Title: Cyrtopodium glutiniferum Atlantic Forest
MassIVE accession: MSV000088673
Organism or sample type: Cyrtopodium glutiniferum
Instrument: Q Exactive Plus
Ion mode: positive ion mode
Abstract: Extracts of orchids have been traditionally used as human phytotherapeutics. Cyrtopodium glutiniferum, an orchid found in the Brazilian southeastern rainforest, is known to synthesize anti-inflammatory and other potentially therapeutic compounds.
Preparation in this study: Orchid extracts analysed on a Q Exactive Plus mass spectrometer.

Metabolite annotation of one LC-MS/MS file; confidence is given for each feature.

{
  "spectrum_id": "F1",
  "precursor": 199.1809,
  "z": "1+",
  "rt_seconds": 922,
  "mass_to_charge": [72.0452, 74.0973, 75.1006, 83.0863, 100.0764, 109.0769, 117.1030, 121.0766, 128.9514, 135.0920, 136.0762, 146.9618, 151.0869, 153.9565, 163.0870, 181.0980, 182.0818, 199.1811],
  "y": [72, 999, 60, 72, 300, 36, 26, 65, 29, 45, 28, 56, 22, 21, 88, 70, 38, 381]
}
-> C11H23N2O+; most likely C11H22N2O as [M+H]+. No structure assigned. Likely class: Organic carbonic acids and derivatives. (p = 0.98).
Annotated peaks: 72.0452: C3H6NO+ | 74.0973: C4H12N+ | 83.0863: C6H11+ | 100.0764: C5H10NO+ | 199.1811: C11H23N2O+ (precursor)
Chance of each structure for C11H22N2O [M+H]+: 3-cyclohexyl-1,1-diethylurea, CCN(CC)C(=O)NC1CCCCC1 0.17 | 3-(cyclopentylmethyl)-1,1-diethylurea, CCN(CC)C(=O)NCC1CCCC1 0.05 | something else 0.78

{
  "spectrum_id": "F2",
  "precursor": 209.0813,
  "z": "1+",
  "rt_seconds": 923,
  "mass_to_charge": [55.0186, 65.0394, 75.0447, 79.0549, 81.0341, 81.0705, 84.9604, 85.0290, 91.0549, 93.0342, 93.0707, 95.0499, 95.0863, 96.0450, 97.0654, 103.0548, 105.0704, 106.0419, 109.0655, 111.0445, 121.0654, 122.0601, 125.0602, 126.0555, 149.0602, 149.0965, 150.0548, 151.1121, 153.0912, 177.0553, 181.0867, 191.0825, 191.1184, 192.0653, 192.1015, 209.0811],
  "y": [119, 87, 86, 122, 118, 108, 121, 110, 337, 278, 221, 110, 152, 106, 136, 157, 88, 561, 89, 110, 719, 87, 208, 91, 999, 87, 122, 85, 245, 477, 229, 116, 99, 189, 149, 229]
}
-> Ion formula C11H13O4+; adduct and structure open. (p = 1.00).
Annotated peaks: 55.0186: C3H3O+ | 65.0394: C5H5+ | 75.0447: C3H7O2+ | 79.0549: C6H7+ | 81.0341: C5H5O+ | 81.0705: C6H9+ | 85.0290: C4H5O2+ | 91.0549: C7H7+ | 93.0342: C6H5O+ | 93.0707: C7H9+ | 95.0499: C6H7O+ | 95.0863: C7H11+ | 97.0654: C6H9O+ | 103.0548: C8H7+ | 105.0704: C8H9+ | 106.0419: C7H6O+• | 109.0655: C7H9O+ | 111.0445: C6H7O2+ | 121.0654: C8H9O+ | 125.0602: C7H9O2+ | 149.0602: C9H9O2+ | 153.0912: C9H13O2+ | 177.0553: C10H9O3+ | 181.0867: C10H13O3+ | 209.0811: C11H13O4+ (precursor)

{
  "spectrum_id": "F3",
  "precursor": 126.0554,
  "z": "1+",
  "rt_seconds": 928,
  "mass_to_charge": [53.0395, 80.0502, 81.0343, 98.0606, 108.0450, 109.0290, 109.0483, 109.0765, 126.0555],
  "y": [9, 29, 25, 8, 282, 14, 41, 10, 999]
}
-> Ion formula C6H8NO2+; adduct and structure open. (p = 1.00).
Annotated peaks: 80.0502: C5H6N+ | 81.0343: C5H5O+ | 108.0450: C6H6NO+ | 109.0290: C6H5O2+ | 126.0555: C6H8NO2+ (precursor)

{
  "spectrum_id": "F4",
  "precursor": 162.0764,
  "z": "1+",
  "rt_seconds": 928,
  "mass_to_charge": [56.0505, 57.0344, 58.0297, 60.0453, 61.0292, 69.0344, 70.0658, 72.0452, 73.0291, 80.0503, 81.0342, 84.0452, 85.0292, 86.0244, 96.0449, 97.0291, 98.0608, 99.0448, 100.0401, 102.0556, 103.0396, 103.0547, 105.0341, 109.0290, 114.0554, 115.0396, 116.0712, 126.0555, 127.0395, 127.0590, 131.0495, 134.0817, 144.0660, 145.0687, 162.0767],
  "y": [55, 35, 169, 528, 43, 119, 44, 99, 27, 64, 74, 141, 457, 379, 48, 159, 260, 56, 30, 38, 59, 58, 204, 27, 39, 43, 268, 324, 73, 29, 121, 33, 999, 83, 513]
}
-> Ion formula C6H12NO4+; adduct and structure open. (p = 1.00).
Annotated peaks: 56.0505: C3H6N+ | 58.0297: C2H4NO+ | 60.0453: C2H6NO+ | 61.0292: C2H5O2+ | 69.0344: C4H5O+ | 70.0658: C4H8N+ | 72.0452: C3H6NO+ | 80.0503: C5H6N+ | 81.0342: C5H5O+ | 84.0452: C4H6NO+ | 85.0292: C4H5O2+ | 86.0244: C3H4NO2+ | 96.0449: C5H6NO+ | 97.0291: C5H5O2+ | 98.0608: C5H8NO+ | 99.0448: C5H7O2+ | 103.0396: C4H7O3+ | 115.0396: C5H7O3+ | 116.0712: C5H10NO2+ | 126.0555: C6H8NO2+ | 127.0395: C6H7O3+ | 144.0660: C6H10NO3+ | 162.0767: C6H12NO4+ (precursor)
Chance of each structure: 2-amino-3,4,5,6-tetrahydroxyhexanal, NC(C=O)C(O)C(O)C(O)CO as [M+H-H2O]+ 0.11 | Glucosamine, NC1C(O)OC(CO)C(O)C1O as [M+H-H2O]+ 0.05 | 3-amino-2,3-dideoxy-scyllo-inosose, NC1CC(=O)C(O)C(O)C1O as [M+H]+ 0.03 | something else 0.81

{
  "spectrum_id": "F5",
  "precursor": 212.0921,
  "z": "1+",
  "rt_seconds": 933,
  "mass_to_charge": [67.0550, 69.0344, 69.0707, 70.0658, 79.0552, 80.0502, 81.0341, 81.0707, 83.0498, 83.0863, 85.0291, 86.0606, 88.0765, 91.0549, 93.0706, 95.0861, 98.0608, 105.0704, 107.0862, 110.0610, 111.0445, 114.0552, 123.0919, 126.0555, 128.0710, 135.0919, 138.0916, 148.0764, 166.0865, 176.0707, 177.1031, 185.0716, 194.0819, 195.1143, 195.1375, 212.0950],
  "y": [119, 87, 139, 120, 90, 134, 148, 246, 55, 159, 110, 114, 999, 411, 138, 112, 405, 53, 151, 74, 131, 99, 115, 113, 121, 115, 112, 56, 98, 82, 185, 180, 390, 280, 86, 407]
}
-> Ion formula C10H14NO4+; adduct and structure open. (p = 0.99).
Annotated peaks: 67.0550: C5H7+ | 69.0344: C4H5O+ | 69.0707: C5H9+ | 70.0658: C4H8N+ | 79.0552: C6H7+ | 80.0502: C5H6N+ | 81.0341: C5H5O+ | 81.0707: C6H9+ | 83.0498: C5H7O+ | 83.0863: C6H11+ | 85.0291: C4H5O2+ | 86.0606: C4H8NO+ | 88.0765: C4H10NO+ | 91.0549: C7H7+ | 93.0706: C7H9+ | 95.0861: C7H11+ | 98.0608: C5H8NO+ | 105.0704: C8H9+ | 107.0862: C8H11+ | 110.0610: C6H8NO+ | 111.0445: C6H7O2+ | 114.0552: C5H8NO2+ | 126.0555: C6H8NO2+ | 128.0710: C6H10NO2+ | 138.0916: C8H12NO+ | 148.0764: C9H10NO+ | 166.0865: C9H12NO2+ | 176.0707: C10H10NO2+ | 194.0819: C10H12NO3+ | 212.0950: C10H14NO4+ (precursor)

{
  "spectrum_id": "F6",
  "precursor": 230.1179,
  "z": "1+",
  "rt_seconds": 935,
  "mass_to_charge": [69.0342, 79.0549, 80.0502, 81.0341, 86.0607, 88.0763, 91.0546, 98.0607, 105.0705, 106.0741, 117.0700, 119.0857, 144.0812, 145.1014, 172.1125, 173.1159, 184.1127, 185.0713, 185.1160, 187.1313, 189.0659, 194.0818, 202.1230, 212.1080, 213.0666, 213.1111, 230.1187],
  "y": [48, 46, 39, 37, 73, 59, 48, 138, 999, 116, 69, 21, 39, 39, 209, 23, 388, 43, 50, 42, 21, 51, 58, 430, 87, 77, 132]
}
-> C14H16NO2+; most likely C14H15NO2 as [M+H]+. No structure assigned. (p = 0.88).
Annotated peaks: 69.0342: C4H5O+ | 79.0549: C6H7+ | 86.0607: C4H8NO+ | 88.0763: C4H10NO+ | 91.0546: C7H7+ | 98.0607: C5H8NO+ | 105.0705: C8H9+ | 117.0700: C9H9+ | 172.1125: C12H14N+ | 184.1127: C13H14N+ | 202.1230: C13H16NO+ | 212.1080: C14H14NO+ | 230.1187: C14H16NO2+ (precursor)
Chance of each structure for C14H15NO2 [M+H]+: Ganodine, O=Cc1ccc(CO)n1CCc1ccccc1 0.16 | O=C(CO)c1cccn1CCc1ccccc1 (in silico) 0.04 | something else 0.80

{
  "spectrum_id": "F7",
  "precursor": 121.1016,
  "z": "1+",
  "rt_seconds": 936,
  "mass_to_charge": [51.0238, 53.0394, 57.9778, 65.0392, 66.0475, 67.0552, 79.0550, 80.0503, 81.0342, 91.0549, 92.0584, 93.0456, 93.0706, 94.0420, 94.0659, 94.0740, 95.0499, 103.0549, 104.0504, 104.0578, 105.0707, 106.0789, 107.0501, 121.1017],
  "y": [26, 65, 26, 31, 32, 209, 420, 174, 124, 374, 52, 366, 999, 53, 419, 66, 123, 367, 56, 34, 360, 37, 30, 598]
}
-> Ion formula C9H13+; adduct and structure open. (p = 0.96).
Annotated peaks: 53.0394: C4H5+ | 67.0552: C5H7+ | 79.0550: C6H7+ | 91.0549: C7H7+ | 93.0706: C7H9+ | 105.0707: C8H9+ | 121.1017: C9H13+ (precursor)

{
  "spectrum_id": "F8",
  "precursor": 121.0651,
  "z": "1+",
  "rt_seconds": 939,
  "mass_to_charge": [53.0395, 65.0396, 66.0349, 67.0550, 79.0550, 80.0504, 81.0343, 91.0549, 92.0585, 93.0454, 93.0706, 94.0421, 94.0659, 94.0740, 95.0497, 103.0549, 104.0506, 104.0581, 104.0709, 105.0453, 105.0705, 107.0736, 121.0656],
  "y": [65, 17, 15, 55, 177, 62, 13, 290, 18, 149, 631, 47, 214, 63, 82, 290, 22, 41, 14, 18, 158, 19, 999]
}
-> Ion formula C8H9O+; adduct and structure open. (p = 1.00).
Annotated peaks: 53.0395: C4H5+ | 67.0550: C5H7+ | 79.0550: C6H7+ | 91.0549: C7H7+ | 93.0706: C7H9+ | 95.0497: C6H7O+ | 103.0549: C8H7+ | 121.0656: C8H9O+ (precursor)

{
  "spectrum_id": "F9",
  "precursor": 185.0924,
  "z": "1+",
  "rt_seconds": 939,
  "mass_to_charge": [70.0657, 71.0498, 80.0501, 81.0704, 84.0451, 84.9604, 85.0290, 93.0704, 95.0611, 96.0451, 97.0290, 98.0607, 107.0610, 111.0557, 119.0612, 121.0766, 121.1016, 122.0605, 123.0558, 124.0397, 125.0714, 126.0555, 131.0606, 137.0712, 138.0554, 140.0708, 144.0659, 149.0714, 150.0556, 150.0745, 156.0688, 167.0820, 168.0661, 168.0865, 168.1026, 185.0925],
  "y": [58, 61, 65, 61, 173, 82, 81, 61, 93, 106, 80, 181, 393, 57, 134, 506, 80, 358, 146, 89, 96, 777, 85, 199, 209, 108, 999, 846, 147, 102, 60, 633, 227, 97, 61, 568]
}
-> Ion formula C8H13N2O3+; adduct and structure open. (p = 0.99).
Annotated peaks: 70.0657: C4H8N+ | 71.0498: C4H7O+ | 80.0501: C5H6N+ | 81.0704: C6H9+ | 84.0451: C4H6NO+ | 85.0290: C4H5O2+ | 93.0704: C7H9+ | 95.0611: C5H7N2+ | 96.0451: C5H6NO+ | 97.0290: C5H5O2+ | 98.0607: C5H8NO+ | 107.0610: C6H7N2+ | 111.0557: C5H7N2O+ | 119.0612: C7H7N2+ | 121.0766: C7H9N2+ | 122.0605: C7H8NO+ | 123.0558: C6H7N2O+ | 124.0397: C6H6NO2+ | 125.0714: C6H9N2O+ | 126.0555: C6H8NO2+ | 131.0606: C8H7N2+ | 137.0712: C7H9N2O+ | 138.0554: C7H8NO2+ | 140.0708: C7H10NO2+ | 144.0659: C6H10NO3+ | 149.0714: C8H9N2O+ | 150.0556: C8H8NO2+ | 167.0820: C8H11N2O2+ | 168.0661: C8H10NO3+ | 185.0925: C8H13N2O3+ (precursor)

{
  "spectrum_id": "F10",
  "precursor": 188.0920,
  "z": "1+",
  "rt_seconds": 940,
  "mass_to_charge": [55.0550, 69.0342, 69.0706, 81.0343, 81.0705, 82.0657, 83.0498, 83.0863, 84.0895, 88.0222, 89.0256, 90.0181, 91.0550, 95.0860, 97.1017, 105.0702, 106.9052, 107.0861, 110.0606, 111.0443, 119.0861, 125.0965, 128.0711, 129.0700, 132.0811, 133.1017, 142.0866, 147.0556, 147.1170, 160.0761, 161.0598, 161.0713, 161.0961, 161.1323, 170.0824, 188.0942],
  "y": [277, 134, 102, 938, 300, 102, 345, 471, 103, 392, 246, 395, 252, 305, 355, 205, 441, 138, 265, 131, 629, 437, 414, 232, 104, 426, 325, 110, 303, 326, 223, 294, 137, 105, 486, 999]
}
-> Ion formula C8H14NO4+; adduct and structure open. (p = 0.92).
Annotated peaks: 55.0550: C4H7+ | 69.0342: C4H5O+ | 69.0706: C5H9+ | 81.0343: C5H5O+ | 81.0705: C6H9+ | 82.0657: C5H8N+ | 83.0498: C5H7O+ | 83.0863: C6H11+ | 90.0181: C2H4NO3+ | 91.0550: C7H7+ | 95.0860: C7H11+ | 97.1017: C7H13+ | 110.0606: C6H8NO+ | 111.0443: C6H7O2+ | 128.0711: C6H10NO2+ | 142.0866: C7H12NO2+ | 170.0824: C8H12NO3+ | 188.0942: C8H14NO4+ (precursor)

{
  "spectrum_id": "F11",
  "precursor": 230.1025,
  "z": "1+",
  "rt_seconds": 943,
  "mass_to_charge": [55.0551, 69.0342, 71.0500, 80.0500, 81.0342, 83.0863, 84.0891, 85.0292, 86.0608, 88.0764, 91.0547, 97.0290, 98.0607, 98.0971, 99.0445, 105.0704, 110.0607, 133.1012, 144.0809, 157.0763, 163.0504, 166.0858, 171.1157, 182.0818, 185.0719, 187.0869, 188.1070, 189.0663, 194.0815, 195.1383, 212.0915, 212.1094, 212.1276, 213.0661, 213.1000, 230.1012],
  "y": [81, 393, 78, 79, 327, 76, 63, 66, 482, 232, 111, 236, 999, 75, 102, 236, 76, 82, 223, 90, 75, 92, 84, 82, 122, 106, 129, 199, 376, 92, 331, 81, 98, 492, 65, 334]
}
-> Ion formula C10H16NO5+; adduct and structure open. (p = 0.90).
Annotated peaks: 55.0551: C4H7+ | 69.0342: C4H5O+ | 71.0500: C4H7O+ | 80.0500: C5H6N+ | 81.0342: C5H5O+ | 83.0863: C6H11+ | 85.0292: C4H5O2+ | 86.0608: C4H8NO+ | 88.0764: C4H10NO+ | 91.0547: C7H7+ | 97.0290: C5H5O2+ | 98.0607: C5H8NO+ | 98.0971: C6H12N+ | 99.0445: C5H7O2+ | 105.0704: C8H9+ | 110.0607: C6H8NO+ | 182.0818: C9H12NO3+ | 194.0815: C10H12NO3+ | 230.1012: C10H16NO5+ (precursor)

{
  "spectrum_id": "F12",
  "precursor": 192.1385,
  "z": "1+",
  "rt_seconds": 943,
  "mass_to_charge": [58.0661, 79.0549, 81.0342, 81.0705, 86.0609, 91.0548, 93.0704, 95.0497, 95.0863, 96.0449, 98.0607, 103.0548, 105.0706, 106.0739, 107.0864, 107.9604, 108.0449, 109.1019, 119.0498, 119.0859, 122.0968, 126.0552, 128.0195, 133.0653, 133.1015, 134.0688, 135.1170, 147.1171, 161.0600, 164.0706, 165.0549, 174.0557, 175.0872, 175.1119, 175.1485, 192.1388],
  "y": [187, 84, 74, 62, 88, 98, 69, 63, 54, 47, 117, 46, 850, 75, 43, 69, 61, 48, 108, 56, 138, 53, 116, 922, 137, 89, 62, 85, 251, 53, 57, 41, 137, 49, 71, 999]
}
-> Ion formula C12H18NO+; adduct and structure open. (p = 0.99).
Annotated peaks: 58.0661: C3H8N+ | 79.0549: C6H7+ | 81.0342: C5H5O+ | 81.0705: C6H9+ | 86.0609: C4H8NO+ | 91.0548: C7H7+ | 93.0704: C7H9+ | 95.0497: C6H7O+ | 95.0863: C7H11+ | 96.0449: C5H6NO+ | 98.0607: C5H8NO+ | 103.0548: C8H7+ | 105.0706: C8H9+ | 107.0864: C8H11+ | 108.0449: C6H6NO+ | 109.1019: C8H13+ | 119.0498: C8H7O+ | 119.0859: C9H11+ | 122.0968: C8H12N+ | 133.0653: C9H9O+ | 133.1015: C10H13+ | 135.1170: C10H15+ | 147.1171: C11H15+ | 175.1119: C12H15O+ | 192.1388: C12H18NO+ (precursor)

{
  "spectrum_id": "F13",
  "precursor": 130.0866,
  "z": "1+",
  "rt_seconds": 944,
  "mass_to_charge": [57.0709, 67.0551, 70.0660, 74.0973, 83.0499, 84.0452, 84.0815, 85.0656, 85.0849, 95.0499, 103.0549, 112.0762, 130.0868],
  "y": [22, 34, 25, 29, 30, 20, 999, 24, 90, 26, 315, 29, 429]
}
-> C6H12NO2+; most likely C6H11NO2 as [M+H]+. No structure assigned. (p = 0.91).
Annotated peaks: 84.0815: C5H10N+ | 130.0868: C6H12NO2+ (precursor)

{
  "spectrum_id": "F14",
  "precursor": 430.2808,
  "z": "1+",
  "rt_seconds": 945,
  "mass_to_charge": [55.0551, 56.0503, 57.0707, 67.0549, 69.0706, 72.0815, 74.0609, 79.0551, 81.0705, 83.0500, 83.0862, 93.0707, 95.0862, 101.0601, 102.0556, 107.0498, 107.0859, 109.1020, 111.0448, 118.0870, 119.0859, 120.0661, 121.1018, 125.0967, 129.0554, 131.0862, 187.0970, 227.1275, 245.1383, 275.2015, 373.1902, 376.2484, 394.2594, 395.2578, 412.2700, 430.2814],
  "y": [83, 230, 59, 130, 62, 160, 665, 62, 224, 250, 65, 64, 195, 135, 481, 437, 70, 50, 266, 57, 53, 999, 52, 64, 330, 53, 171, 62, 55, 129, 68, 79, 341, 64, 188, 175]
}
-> C22H40NO7+; most likely C22H39NO7 as [M+H]+. No structure assigned. (p = 0.83).
Annotated peaks: 55.0551: C4H7+ | 56.0503: C3H6N+ | 57.0707: C4H9+ | 67.0549: C5H7+ | 69.0706: C5H9+ | 72.0815: C4H10N+ | 74.0609: C3H8NO+ | 79.0551: C6H7+ | 81.0705: C6H9+ | 83.0500: C5H7O+ | 83.0862: C6H11+ | 93.0707: C7H9+ | 95.0862: C7H11+ | 101.0601: C5H9O2+ | 102.0556: C4H8NO2+ | 107.0498: C7H7O+ | 107.0859: C8H11+ | 109.1020: C8H13+ | 111.0448: C6H7O2+ | 118.0870: C5H12NO2+ | 119.0859: C9H11+ | 120.0661: C4H10NO3+ | 121.1018: C9H13+ | 125.0967: C8H13O+ | 129.0554: C6H9O3+ | 131.0862: C10H11+ | 187.0970: C9H15O4+ | 430.2814: C22H40NO7+ (precursor)

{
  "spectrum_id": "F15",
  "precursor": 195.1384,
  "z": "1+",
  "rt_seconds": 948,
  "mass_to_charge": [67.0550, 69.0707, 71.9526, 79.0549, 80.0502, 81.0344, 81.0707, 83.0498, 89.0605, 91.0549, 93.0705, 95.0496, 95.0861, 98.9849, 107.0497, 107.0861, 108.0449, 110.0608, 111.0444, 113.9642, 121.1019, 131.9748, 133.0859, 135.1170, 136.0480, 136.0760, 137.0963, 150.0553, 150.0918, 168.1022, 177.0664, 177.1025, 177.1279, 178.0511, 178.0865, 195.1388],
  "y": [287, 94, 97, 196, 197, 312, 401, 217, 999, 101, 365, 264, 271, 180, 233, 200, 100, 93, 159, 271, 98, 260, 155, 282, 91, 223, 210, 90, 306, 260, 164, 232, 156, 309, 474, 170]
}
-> Ion formula C12H19O2+; adduct and structure open. (p = 1.00).
Annotated peaks: 67.0550: C5H7+ | 69.0707: C5H9+ | 79.0549: C6H7+ | 81.0344: C5H5O+ | 81.0707: C6H9+ | 83.0498: C5H7O+ | 91.0549: C7H7+ | 93.0705: C7H9+ | 95.0496: C6H7O+ | 95.0861: C7H11+ | 107.0497: C7H7O+ | 107.0861: C8H11+ | 111.0444: C6H7O2+ | 121.1019: C9H13+ | 135.1170: C10H15+ | 137.0963: C9H13O+ | 177.1279: C12H17O+ | 195.1388: C12H19O2+ (precursor)

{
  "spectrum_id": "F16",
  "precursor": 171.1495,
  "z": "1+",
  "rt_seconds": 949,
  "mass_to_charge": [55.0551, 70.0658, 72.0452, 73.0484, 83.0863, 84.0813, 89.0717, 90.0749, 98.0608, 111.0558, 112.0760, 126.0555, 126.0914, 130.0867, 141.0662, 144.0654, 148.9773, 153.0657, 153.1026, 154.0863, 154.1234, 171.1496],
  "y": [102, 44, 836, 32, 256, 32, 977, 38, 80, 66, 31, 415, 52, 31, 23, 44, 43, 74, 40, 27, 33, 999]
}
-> C9H19N2O+; most likely C9H18N2O as [M+H]+. No structure assigned. (p = 0.95).
Annotated peaks: 55.0551: C4H7+ | 70.0658: C4H8N+ | 72.0452: C3H6NO+ | 83.0863: C6H11+ | 89.0717: C3H9N2O+ | 98.0608: C5H8NO+ | 126.0914: C7H12NO+ | 171.1496: C9H19N2O+ (precursor)
Chance of each structure for C9H18N2O [M+H]+: 3-Cyclohexyl-1,1-dimethylurea, CN(C)C(=O)NC1CCCCC1 0.20 | something else 0.80

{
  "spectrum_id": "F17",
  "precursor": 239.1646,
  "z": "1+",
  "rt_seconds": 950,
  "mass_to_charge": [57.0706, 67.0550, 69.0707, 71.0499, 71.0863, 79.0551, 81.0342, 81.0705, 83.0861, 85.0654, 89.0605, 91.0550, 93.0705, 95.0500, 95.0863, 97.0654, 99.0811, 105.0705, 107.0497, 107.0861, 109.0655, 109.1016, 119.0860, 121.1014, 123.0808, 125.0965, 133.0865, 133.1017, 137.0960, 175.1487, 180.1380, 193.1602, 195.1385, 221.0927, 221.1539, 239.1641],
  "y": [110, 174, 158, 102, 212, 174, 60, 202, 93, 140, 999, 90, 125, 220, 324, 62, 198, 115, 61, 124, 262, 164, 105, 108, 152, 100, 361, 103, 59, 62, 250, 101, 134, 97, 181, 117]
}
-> Ion formula C14H23O3+; adduct and structure open. (p = 0.98).
Annotated peaks: 57.0706: C4H9+ | 67.0550: C5H7+ | 69.0707: C5H9+ | 71.0499: C4H7O+ | 71.0863: C5H11+ | 79.0551: C6H7+ | 81.0342: C5H5O+ | 81.0705: C6H9+ | 83.0861: C6H11+ | 85.0654: C5H9O+ | 91.0550: C7H7+ | 93.0705: C7H9+ | 95.0500: C6H7O+ | 95.0863: C7H11+ | 97.0654: C6H9O+ | 99.0811: C6H11O+ | 105.0705: C8H9+ | 107.0497: C7H7O+ | 107.0861: C8H11+ | 109.0655: C7H9O+ | 109.1016: C8H13+ | 119.0860: C9H11+ | 121.1014: C9H13+ | 123.0808: C8H11O+ | 125.0965: C8H13O+ | 133.1017: C10H13+ | 137.0960: C9H13O+ | 175.1487: C13H19+ | 193.1602: C13H21O+ | 195.1385: C12H19O2+ | 221.1539: C14H21O2+ | 239.1641: C14H23O3+ (precursor)

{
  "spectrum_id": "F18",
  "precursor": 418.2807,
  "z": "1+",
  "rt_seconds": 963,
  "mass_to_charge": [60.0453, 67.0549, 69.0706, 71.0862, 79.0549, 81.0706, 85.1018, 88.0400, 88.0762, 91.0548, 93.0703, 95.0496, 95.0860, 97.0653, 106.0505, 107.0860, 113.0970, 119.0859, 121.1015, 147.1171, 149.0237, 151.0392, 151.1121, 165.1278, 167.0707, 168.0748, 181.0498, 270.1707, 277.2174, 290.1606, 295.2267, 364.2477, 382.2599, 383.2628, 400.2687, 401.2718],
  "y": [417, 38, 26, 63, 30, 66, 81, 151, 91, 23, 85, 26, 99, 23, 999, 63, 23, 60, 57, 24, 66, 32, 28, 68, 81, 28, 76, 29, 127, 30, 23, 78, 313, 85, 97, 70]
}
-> C21H40NO7+; most likely C21H39NO7 as [M+H]+. No structure assigned. Likely class: Carboxylic acids and derivatives. (p = 0.97).
Annotated peaks: 60.0453: C2H6NO+ | 71.0862: C5H11+ | 81.0706: C6H9+ | 85.1018: C6H13+ | 88.0400: C3H6NO2+ | 88.0762: C4H10NO+ | 93.0703: C7H9+ | 95.0860: C7H11+ | 106.0505: C3H8NO3+ | 107.0860: C8H11+ | 119.0859: C9H11+ | 121.1015: C9H13+ | 149.0237: C8H5O3+ | 165.1278: C11H17O+ | 167.0707: C9H11O3+ | 181.0498: C9H9O4+ | 277.2174: C18H29O2+ | 382.2599: C21H36NO5+
